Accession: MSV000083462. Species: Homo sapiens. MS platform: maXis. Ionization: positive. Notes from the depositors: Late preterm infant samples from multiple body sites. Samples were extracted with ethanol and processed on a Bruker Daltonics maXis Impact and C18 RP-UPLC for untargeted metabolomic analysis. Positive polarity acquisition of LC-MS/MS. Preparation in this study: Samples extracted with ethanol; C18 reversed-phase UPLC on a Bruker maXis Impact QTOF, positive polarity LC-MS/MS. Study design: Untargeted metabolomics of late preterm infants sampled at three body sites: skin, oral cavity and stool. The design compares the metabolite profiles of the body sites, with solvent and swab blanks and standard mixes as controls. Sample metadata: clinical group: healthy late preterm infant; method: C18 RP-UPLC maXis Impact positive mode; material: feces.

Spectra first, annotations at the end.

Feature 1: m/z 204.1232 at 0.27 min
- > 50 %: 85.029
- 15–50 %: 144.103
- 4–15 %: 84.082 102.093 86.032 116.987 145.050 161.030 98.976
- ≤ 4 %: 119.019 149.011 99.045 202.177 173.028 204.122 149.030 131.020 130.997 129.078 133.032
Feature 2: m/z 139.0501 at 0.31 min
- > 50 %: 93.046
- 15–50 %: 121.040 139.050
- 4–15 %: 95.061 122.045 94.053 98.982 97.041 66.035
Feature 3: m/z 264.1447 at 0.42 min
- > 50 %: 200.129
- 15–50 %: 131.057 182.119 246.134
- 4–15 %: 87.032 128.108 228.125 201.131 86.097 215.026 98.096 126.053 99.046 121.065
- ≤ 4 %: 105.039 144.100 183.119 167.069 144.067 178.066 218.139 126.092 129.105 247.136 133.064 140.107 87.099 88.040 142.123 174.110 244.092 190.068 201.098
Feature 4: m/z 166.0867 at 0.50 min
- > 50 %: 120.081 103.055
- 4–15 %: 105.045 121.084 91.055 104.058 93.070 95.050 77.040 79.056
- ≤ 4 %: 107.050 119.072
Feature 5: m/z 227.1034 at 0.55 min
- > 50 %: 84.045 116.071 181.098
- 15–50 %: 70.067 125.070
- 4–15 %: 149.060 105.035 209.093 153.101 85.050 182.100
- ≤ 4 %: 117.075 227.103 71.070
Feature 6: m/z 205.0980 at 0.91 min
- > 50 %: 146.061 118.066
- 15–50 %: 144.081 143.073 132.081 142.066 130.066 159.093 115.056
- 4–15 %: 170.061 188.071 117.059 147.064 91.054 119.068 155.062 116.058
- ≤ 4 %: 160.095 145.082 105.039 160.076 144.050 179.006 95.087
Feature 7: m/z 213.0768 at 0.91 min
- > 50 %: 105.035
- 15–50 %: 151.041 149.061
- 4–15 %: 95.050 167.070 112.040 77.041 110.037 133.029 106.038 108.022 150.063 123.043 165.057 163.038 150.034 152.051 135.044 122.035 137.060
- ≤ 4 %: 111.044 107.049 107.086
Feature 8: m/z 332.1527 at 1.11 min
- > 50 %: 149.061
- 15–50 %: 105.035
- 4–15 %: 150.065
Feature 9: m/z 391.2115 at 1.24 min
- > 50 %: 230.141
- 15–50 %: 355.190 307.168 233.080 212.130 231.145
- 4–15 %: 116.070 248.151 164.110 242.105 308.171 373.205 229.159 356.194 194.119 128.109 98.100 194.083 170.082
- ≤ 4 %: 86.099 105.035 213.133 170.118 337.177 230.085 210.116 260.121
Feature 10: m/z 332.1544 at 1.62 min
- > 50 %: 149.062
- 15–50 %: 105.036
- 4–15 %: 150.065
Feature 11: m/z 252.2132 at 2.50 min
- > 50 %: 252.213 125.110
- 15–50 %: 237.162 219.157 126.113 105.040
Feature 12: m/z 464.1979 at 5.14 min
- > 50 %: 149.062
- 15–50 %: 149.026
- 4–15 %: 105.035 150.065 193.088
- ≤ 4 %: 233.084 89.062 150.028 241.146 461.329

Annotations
1 (204.1232): The ion is C9H18NO4+. Estimated probability 1.00.
Assigned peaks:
- 84.082 C5H10N+
- 85.029 C4H5O2+
- 102.093 C5H12NO+
- 144.103 C7H14NO2+ (loss of C2H4O2)
- 145.050 C6H9O4+ (loss of C3H9N)
2 (139.0501): Putatively Urocanic acid (C6H6N2O2, [M+H]+): [nH]1cnc(C=CC(=O)O)c1. (Organoheterocyclic compounds > Azoles).
Assigned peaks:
- 66.035 C4H4N+ (loss of C2H3NO2)
- 93.046 C5H5N2+ (loss of CH2O2)
- 95.061 C5H7N2+ (loss of CO2)
- 97.041 C4H5N2O+ (loss of C2H2O)
- 121.040 C6H5N2O+ (loss of H2O)
- 139.050 precursor
3 (264.1447): C11H22NO6+; most likely C11H21NO6 as [M+H]+. No structure assigned. Estimated probability 0.96.
Assigned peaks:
- 86.097 C5H12N+
- 98.096 C6H12N+
- 99.046 C5H7O2+
- 121.065 C8H9O+
- 128.108 C7H14NO+
- 182.119 C10H16NO2+ (loss of CH6O4)
- 200.129 C10H18NO3+ (loss of CH2O2 + H2O)
- 228.125 C11H18NO4+ (loss of 2 H2O)
- 246.134 C11H20NO5+ (loss of H2O)
Possible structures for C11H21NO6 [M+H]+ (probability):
- CC(C)CC(NCC(=O)C(O)C(O)CO)C(=O)O, p=0.19
- CC(C)CC(NCC1(O)OCC(O)C1O)C(=O)O (in silico), p=0.16
- other, p=0.65
4 (166.0867): C9H11NO2, seen as [M+H]+. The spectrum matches Phenylalanine, NC(Cc1ccccc1)C(=O)O (MSI level 2).
Assigned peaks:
- 79.056 C6H7+ (loss of C3H5NO2)
- 91.055 C7H7+ benzyl/tropylium
- 93.070 C7H9+ (loss of C2H3NO2)
- 95.050 C6H7O+ (loss of C3H5NO)
- 103.055 C8H7+ (loss of CH5NO2)
- 120.081 C8H10N+ phenylalanine immonium
5 (227.1034): Neutral formula C10H14N2O4 ([M+H]+); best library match PyroGlu-Pro, SMILES O=C1CCC(C(=O)N2CCCC2C(=O)O)N1. Stereochemistry is not determined.
Assigned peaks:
- 70.067 C4H8N+ pyrrolinium (proline/pyrrolidine immonium)
- 84.045 C4H6NO+
- 116.071 C5H10NO2+
- 125.070 C6H9N2O+
- 153.101 C8H13N2O+ (loss of C2H2O3)
- 181.098 C9H13N2O2+ (loss of CH2O2)
- 209.093 C10H13N2O3+ (loss of H2O)
- 227.103 precursor
6 (205.0980): [M+H]+ of Tryptophan (C11H12N2O2); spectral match. NC(Cc1c[nH]c2ccccc12)C(=O)O.
Assigned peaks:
- 91.054 C7H7+
- 115.056 C9H7+ (loss of C2H6N2O2)
- 118.066 C8H8N+ (loss of C3H5NO2)
- 130.066 C9H8N+ indolylmethyl (quinolinium)
- 132.081 C9H10N+ (loss of C2H3NO2)
- 142.066 C10H8N+ (loss of CH5NO2)
- 144.081 C10H10N+ (loss of CH3NO2)
- 146.061 C9H8NO+ (loss of C2H5NO)
- 159.093 C10H11N2+ tryptophan immonium
- 170.061 C11H8NO+ (loss of H2O + NH3)
- 188.071 C11H10NO2+ (loss of NH3)
7 (213.0768): C10H13O5+; most likely C10H12O5 as [M+H]+. No structure assigned.
Assigned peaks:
- 77.041 C6H5+
- 95.050 C6H7O+
- 105.035 C7H5O+
- 123.043 C7H7O2+ (loss of C3H6O3)
- 133.029 C8H5O2+ (loss of C2H8O3)
- 135.044 C8H7O2+ (loss of C2H6O3)
- 137.060 C8H9O2+ (loss of C2H4O3)
- 149.061 C9H9O2+ (loss of CH2O2 + H2O)
- 151.041 C8H7O3+ (loss of C2H6O2)
- 163.038 C9H7O3+ (loss of CH6O2)
- 165.057 C9H9O3+ (loss of CH4O2)
- 167.070 C9H11O3+ (loss of CH2O2)
8 (332.1527): [M+NH4]+ of C18H18O5: Diethylene glycol dibenzoate, O=C(OCCOCCOC(=O)c1ccccc1)c1ccccc1. Likely class: Benzene and substituted derivatives. Estimated probability 0.97.
Assigned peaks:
- 105.035 C7H5O+ benzoyl
- 149.061 C9H9O2+
Possible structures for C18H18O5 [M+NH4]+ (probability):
- Diethylene glycol dibenzoate, O=C(OCCOCCOC(=O)c1ccccc1)c1ccccc1, p=0.97
- other, p=0.03
9 (391.2115): C17H31N2O8+; most likely C17H30N2O8 as [M+H]+. No structure assigned. Likely class: Carboxylic acids and derivatives. Estimated probability 0.93.
Assigned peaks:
- 116.070 C5H10NO2+
- 128.109 C7H14NO+
- 164.110 C10H14NO+
- 170.082 C8H12NO3+
- 194.083 C10H12NO3+
- 194.119 C11H16NO2+
- 212.130 C11H18NO3+
- 229.159 C16H21O+
- 230.141 C11H20NO4+
- 233.080 C8H13N2O6+
- 242.105 C11H16NO5+
- 248.151 C11H22NO5+
- 307.168 C16H23N2O4+ (loss of CH8O4)
- 355.190 C17H27N2O6+ (loss of 2 H2O)
Possible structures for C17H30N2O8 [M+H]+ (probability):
- CC(C)CC(NCC(=O)C(O)C(O)C(O)CO)C(=O)N1CCCC1C(=O)O (in silico), p=0.17
- CCC(C)C(NCC(=O)C(O)C(O)C(O)CO)C(=O)N1CCCC1C(=O)O (in silico), p=0.03
- other, p=0.80
10 (332.1544): [M+NH4]+ of C18H18O5: Diethylene glycol dibenzoate, O=C(OCCOCCOC(=O)c1ccccc1)c1ccccc1. Likely class: Benzene and substituted derivatives. Estimated probability 0.97.
Assigned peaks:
- 105.036 C7H5O+ benzoyl
- 149.062 C9H9O2+
Possible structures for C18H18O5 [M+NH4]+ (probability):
- Diethylene glycol dibenzoate, O=C(OCCOCCOC(=O)c1ccccc1)c1ccccc1, p=0.97
- other, p=0.03
11 (252.2132): No confident match or formula.
12 (464.1979): C23H30NO9+; most likely C23H26O9 as [M+NH4]+. No structure assigned. Likely class: Benzene and substituted derivatives. Estimated probability 0.98.
Assigned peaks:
- 105.035 C7H5O+
- 149.026 C8H5O3+
- 149.062 C9H9O2+
- 193.088 C11H13O3+
Possible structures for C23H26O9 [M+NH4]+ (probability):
- O=C(OCCOCCOC(=O)c1ccccc1C(=O)OCCOCCO)c1ccccc1 (in silico), p=0.23
- other, p=0.77
